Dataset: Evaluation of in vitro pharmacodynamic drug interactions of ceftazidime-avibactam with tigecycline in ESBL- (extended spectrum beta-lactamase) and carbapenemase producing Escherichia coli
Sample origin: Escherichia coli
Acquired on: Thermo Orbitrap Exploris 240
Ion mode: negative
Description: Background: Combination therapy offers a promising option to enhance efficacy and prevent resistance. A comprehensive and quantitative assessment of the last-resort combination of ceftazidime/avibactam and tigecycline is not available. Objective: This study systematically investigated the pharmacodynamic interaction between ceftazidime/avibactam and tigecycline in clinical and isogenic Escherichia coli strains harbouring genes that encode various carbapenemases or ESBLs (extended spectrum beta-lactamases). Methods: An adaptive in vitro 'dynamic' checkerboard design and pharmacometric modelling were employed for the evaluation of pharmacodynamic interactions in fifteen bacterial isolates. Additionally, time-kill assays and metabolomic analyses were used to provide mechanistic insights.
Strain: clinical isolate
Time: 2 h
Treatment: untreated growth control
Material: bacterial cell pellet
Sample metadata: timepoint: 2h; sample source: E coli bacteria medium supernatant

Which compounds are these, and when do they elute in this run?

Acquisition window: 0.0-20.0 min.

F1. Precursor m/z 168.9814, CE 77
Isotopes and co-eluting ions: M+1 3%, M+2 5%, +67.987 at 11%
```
71.0141;100 C3H3O2- (H2O4S lost),
80.9655;37 HO3S- (C3H4O3 lost),
96.9604;41 HO4S- (C3H4O2 lost),
150.9712;85 C3H3O5S- (H2O lost),
168.9817;66 C3H5O6S- precursor
```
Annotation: Composition C3H5O6S-; not identified further. (p = 1.00). tR 766 s.

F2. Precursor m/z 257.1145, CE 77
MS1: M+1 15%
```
82.0301;31 C4H4NO-,
84.0458;20 C4H6NO-,
127.0520;69 C5H7N2O2-,
146.0831;21 C6H12NO3-,
211.1101;38,
213.1245;88 C10H17N2O3- (CO2 lost),
219.8456;22,
220.8476;35,
221.8422;44,
257.1144;100 C11H17N2O5- precursor
```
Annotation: Composition C11H17N2O5-; not identified further. Likely class: Carboxylic acids and derivatives. (p = 1.00). tR 444 s.

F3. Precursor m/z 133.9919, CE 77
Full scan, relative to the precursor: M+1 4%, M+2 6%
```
47.0313;8,
79.9576;18,
80.9654;100 HO3S- (C3H3N lost),
133.9920;26 C3H4NO3S- precursor
```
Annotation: Ion C3H4NO3S-, likely [M-H]- of C3H5NO3S; structure open. (p = 0.90). tR 809 s.
Ranked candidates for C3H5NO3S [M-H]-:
2-cyanoethanesulfonic acid, N#CCCS(=O)(=O)O 0.43
2,3-dihydroazete-4-sulfonic acid, O=S(=O)(O)C1=NCC1 0.21
cyclopropylidenesulfamic acid, O=S(=O)(O)N=C1CC1 0.10
other 0.26

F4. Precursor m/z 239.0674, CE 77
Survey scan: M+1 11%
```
57.9918;9,
82.0303;14 C4H4NO-,
99.9263;13,
116.9288;24,
128.0354;100 C5H6NO3-
```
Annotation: Composition C10H11N2O5-; not identified further. (p = 0.97). tR 706 s.

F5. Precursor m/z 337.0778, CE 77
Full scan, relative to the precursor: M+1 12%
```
125.0246;100 C6H5O3-,
187.0236;30,
261.7234;20,
321.3886;20
```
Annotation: Composition C12H17O11-; not identified further. (p = 0.93). tR 843 s.

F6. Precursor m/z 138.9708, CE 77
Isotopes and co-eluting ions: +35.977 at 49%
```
40.9578;8,
79.9575;100,
94.9807;79 CH3O3S- (CO2 lost),
134.8369;10,
138.9707;21 C2H3O5S- precursor
```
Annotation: Ion C2H3O5S-, likely [M-H]- of C2H4O5S; structure open. Likely class: Organic sulfonic acids and derivatives. (p = 0.97). tR 809 s.
Ranked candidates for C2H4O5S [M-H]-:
Sulfoacetic acid, O=C(O)CS(=O)(=O)O 0.49
carboxy methanesulfonate, CS(=O)(=O)OC(=O)O 0.07
other 0.44

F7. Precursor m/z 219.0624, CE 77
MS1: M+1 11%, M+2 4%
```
56.0022;30,
71.0141;33 C3H3O2-,
73.0409;55 C2H5N2O-,
88.0405;62 C3H6NO2-,
103.0515;100 C3H7N2O2-,
104.0357;66 C3H6NO3-,
115.0038;44 C4H3O4-,
145.0623;92 C5H9N2O3- (C2H2O3 lost),
219.0633;38 C7H11N2O6- precursor
```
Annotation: Composition C7H11N2O6-; not identified further. Likely class: Carboxylic acids and derivatives. (p = 1.00). tR 771 s.

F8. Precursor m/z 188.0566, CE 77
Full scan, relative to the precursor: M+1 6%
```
58.0298;25 C2H4NO-,
59.0140;65 C2H3O2- acetate or sugar cross-ring ion,
100.0767;44 C5H10NO- (C2O4 lost),
102.0560;100 C4H8NO2- (C3H2O3 lost),
128.0357;76 C5H6NO3- (*CC(N=C(C)O)C(=O)O),
144.0664;35 C6H10NO3- (CO2 lost),
166.9666;23,
188.0573;23 C7H10NO5- precursor
```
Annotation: [M-H]-, C7H11NO5, CC(O)=NC(CCC(=O)O)C(=O)O, N-acetyl-dl-glutamic acid [level 2]. (Organic acids and derivatives > Carboxylic acids and derivatives). tR 709 s.

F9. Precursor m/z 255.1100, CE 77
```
94.0501;15 C2H8NO3-,
98.0249;100 C4H4NO2-,
151.0883;19 C8H11N2O-,
193.0574;14
```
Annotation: Composition C10H15N4O4-; not identified further. (p = 0.90). tR 745 s.

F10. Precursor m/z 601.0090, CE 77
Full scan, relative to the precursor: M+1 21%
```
64.9687;6,
78.9592;100 O3P-,
96.9702;8 H2O4P-,
102.9437;5,
211.0009;9,
312.9507;23,
381.9700;8,
406.9672;7,
424.9765;34
```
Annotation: Ion C15H20N2NaO18P2-, likely [M+Na-2H]- of C15H22N2O18P2; structure open. Another ion of the same compound would help confirm this. (p = 0.92). tR 890 s.
